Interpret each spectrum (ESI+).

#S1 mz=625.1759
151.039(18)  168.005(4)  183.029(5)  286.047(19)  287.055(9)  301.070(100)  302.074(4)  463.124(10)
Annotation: Composition C28H33O16+; not identified further. Energy setting: 27.5.
Peak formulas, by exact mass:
- 463.124 C22H23O11+
- 301.070 C16H13O6+
- 287.055 C15H11O6+
- 286.047 C15H10O6+•
- 183.029 C8H7O5+
- 151.039 C8H7O3+

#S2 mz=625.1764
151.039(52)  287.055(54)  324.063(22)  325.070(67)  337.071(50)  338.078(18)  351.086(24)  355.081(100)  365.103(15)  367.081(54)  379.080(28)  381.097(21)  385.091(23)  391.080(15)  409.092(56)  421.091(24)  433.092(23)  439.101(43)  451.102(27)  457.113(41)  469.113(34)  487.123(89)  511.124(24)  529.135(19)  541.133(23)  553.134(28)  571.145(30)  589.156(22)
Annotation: Composition C28H33O16+; not identified further. Energy setting: 27.5.
Peak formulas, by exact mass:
- 589.156 C28H29O14+ loss of 2 H2O
- 571.145 C28H27O13+ loss of 3 H2O
- 553.134 C28H25O12+ loss of H8O4
- 541.133 C27H25O12+ loss of CH8O4
- 529.135 C26H25O12+ loss of C2H8O4
- 511.124 C26H23O11+
- 487.123 C24H23O11+
- 457.113 C23H21O10+
- 385.091 C20H17O8+
- 381.097 C21H17O7+
- 367.081 C20H15O7+
- 365.103 C21H17O6+
- 355.081 C19H15O7+
- 351.086 C20H15O6+
- 338.078 C19H14O6+•
- 337.071 C19H13O6+
- 325.070 C18H13O6+
- 324.063 C18H12O6+•
- 287.055 C15H11O6+
- 151.039 C8H7O3+

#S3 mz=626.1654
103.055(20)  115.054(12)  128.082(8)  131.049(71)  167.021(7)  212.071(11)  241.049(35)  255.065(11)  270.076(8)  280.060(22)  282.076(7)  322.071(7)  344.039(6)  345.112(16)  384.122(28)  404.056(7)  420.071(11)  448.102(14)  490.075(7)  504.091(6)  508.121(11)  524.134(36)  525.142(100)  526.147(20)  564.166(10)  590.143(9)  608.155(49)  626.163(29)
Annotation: Formula only (level 4): C24H25F2N7O11, [M+H]+. Energy setting: 27.5.
Peak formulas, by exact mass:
- 626.163 C24H26F2N7O11+ precursor
- 608.155 C24H24F2N7O10+ loss of H2O
- 590.143 C24H22F2N7O9+ loss of 2 H2O
- 564.166 C23H24F2N7O8+ loss of CH2O3
- 508.121 C22H18N7O8+
- 504.091 C19H15FN7O9+
- 490.075 C18H13FN7O9+
- 131.049 C9H7O+
- 128.082 C5H10N3O+
- 115.054 C9H7+

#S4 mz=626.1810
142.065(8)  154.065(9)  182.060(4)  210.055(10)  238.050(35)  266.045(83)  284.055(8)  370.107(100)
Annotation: Unknown. Energy setting: 27.5.

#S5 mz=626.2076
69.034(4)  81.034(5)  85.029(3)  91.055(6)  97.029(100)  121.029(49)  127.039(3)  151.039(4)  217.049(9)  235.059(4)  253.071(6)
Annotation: Ion C28H36NO15+, likely [M+NH4]+ of C28H32O15; structure open. Energy setting: 27.5.
Candidates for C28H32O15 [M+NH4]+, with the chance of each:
- O=C(O)CC(=O)OCC1OC(OCc2ccccc2)C(OC2OCC(O)(COC(=O)c3ccc(O)cc3)C2O)C(O)C1O (in silico), p=0.15
- not listed, p=0.85
Peak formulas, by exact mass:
- 253.071 C12H13O6+
- 217.049 C12H9O4+
- 151.039 C8H7O3+
- 121.029 C7H5O2+
- 97.029 C5H5O2+
- 91.055 C7H7+
- 81.034 C5H5O+
- 69.034 C4H5O+

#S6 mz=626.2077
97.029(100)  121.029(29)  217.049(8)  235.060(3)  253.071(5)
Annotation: Ion C28H36NO15+, likely [M+NH4]+ of C28H32O15; structure open. Energy setting: 27.5.
Candidates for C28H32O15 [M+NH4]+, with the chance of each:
- O=C(O)CC(=O)OCC1OC(OCc2ccccc2)C(OC2OCC(O)(COC(=O)c3ccc(O)cc3)C2O)C(O)C1O (in silico), p=0.15
- not listed, p=0.85
Peak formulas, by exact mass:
- 253.071 C12H13O6+
- 217.049 C12H9O4+
- 121.029 C7H5O2+
- 97.029 C5H5O2+

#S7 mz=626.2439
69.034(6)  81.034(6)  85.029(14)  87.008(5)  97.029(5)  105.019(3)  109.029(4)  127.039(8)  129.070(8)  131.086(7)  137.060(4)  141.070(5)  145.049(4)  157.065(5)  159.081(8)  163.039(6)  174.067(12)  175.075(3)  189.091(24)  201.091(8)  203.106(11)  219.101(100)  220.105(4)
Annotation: Ion C29H40NO14+, likely [M+NH4]+ of C29H36O14; structure open. Class: Lignan glycosides. Energy setting: 27.5.
Peak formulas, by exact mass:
- 219.101 C13H15O3+
- 203.106 C13H15O2+
- 201.091 C13H13O2+
- 189.091 C12H13O2+
- 174.067 C11H10O2+•
- 163.039 C9H7O3+
- 159.081 C11H11O+
- 157.065 C11H9O+
- 141.070 C11H9+
- 131.086 C10H11+
- 129.070 C10H9+
- 127.039 C6H7O3+
- 109.029 C6H5O2+
- 97.029 C5H5O2+
- 87.008 C3H3O3+
- 85.029 C4H5O2+
- 81.034 C5H5O+
- 69.034 C4H5O+

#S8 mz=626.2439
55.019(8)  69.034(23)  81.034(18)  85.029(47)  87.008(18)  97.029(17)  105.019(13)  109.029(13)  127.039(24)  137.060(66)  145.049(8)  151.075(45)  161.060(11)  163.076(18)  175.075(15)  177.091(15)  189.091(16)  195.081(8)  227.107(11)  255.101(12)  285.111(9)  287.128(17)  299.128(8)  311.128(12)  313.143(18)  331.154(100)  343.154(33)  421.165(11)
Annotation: Ion C29H40NO14+, likely [M+NH4]+ of C29H36O14; structure open. Energy setting: 27.5.
Candidates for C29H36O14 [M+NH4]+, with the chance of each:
- COc1cc(C2Oc3c(OC)cc(CCCO)cc3C2COC2OC(COC(=O)CC(=O)O)C(O)C(O)C2O)ccc1O (in silico), p=0.21
- not listed, p=0.79
Peak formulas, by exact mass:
- 343.154 C20H23O5+
- 331.154 C19H23O5+
- 313.143 C19H21O4+
- 311.128 C19H19O4+
- 299.128 C18H19O4+
- 287.128 C17H19O4+
- 255.101 C16H15O3+
- 227.107 C15H15O2+
- 195.081 C14H11O+
- 189.091 C12H13O2+
- 177.091 C11H13O2+
- 175.075 C11H11O2+
- 163.076 C10H11O2+
- 161.060 C10H9O2+
- 151.075 C9H11O2+
- 145.049 C6H9O4+
- 137.060 C8H9O2+
- 127.039 C6H7O3+
- 109.029 C6H5O2+
- 105.019 C3H5O4+
- 97.029 C5H5O2+
- 87.008 C3H3O3+
- 85.029 C4H5O2+
- 81.034 C5H5O+
- 69.034 C4H5O+
- 55.019 C3H3O+

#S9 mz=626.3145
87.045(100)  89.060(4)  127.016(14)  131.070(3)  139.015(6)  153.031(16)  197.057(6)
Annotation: Not annotated. Energy setting: 27.5.

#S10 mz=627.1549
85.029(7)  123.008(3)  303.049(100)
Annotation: [M+H]+ of C27H30O17: Quercetin 3-O-sophoroside, O=c1c(OC2OC(CO)C(O)C(O)C2OC2OC(CO)C(O)C(O)C2O)c(-c2ccc(O)c(O)c2)oc2cc(O)cc(O)c12, or an isomer much like it. Class: Flavonoids. Energy setting: 27.5.
Candidates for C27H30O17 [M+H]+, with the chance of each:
- q-Gal-glu, O=c1c(OC2OC(CO)C(O)C(O)C2O)c(-c2ccc(O)c(O)c2)oc2cc(OC3OC(CO)C(O)C(O)C3O)cc(O)c12, p=0.24
- Quercetin 3-gentiobioside, O=c1c(OC2OC(COC3OC(CO)C(O)C(O)C3O)C(O)C(O)C2O)c(-c2ccc(O)c(O)c2)oc2cc(O)cc(O)c12, p=0.07
- Quercetin 3-O-sophoroside, O=c1c(OC2OC(CO)C(O)C(O)C2OC2OC(CO)C(O)C(O)C2O)c(-c2ccc(O)c(O)c2)oc2cc(O)cc(O)c12, p=0.07
- Quercetin-3,4'-O-di-beta-glucoside, O=c1c(OC2OC(CO)C(O)C(O)C2O)c(-c2ccc(OC3OC(CO)C(O)C(O)C3O)c(O)c2)oc2cc(O)cc(O)c12, p=0.04
- Quercetin 3-beta-laminaribioside, O=c1c(OC2OC(CO)C(O)C(OC3OC(CO)C(O)C(O)C3O)C2O)c(-c2ccc(O)c(O)c2)oc2cc(O)cc(O)c12, p=0.04
- not listed, p=0.54
Peak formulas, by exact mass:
- 303.049 C15H11O7+
- 85.029 C4H5O2+

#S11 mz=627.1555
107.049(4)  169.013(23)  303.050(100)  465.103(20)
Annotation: Composition C27H31O17+; not identified further. Class: Flavonoids. Energy setting: 27.5.
Candidates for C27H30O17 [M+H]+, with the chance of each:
- q-Gal-glu, O=c1c(OC2OC(CO)C(O)C(O)C2O)c(-c2ccc(O)c(O)c2)oc2cc(OC3OC(CO)C(O)C(O)C3O)cc(O)c12, p=0.12
- not listed, p=0.88
Peak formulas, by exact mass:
- 465.103 C21H21O12+
- 303.050 C15H11O7+
- 169.013 C7H5O5+
- 107.049 C7H7O+

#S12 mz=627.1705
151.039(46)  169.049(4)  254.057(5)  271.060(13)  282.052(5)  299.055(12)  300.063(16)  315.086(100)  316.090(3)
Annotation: Composition C31H31O14+; not identified further. Class: Isoflavonoids. Energy setting: 27.5.
Peak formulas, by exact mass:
- 315.086 C17H15O6+
- 300.063 C16H12O6+•
- 299.055 C16H11O6+
- 271.060 C15H11O5+
- 151.039 C8H7O3+

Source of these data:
Study organism: Scutellaria barbata
Instrument: Q Exactive
Project: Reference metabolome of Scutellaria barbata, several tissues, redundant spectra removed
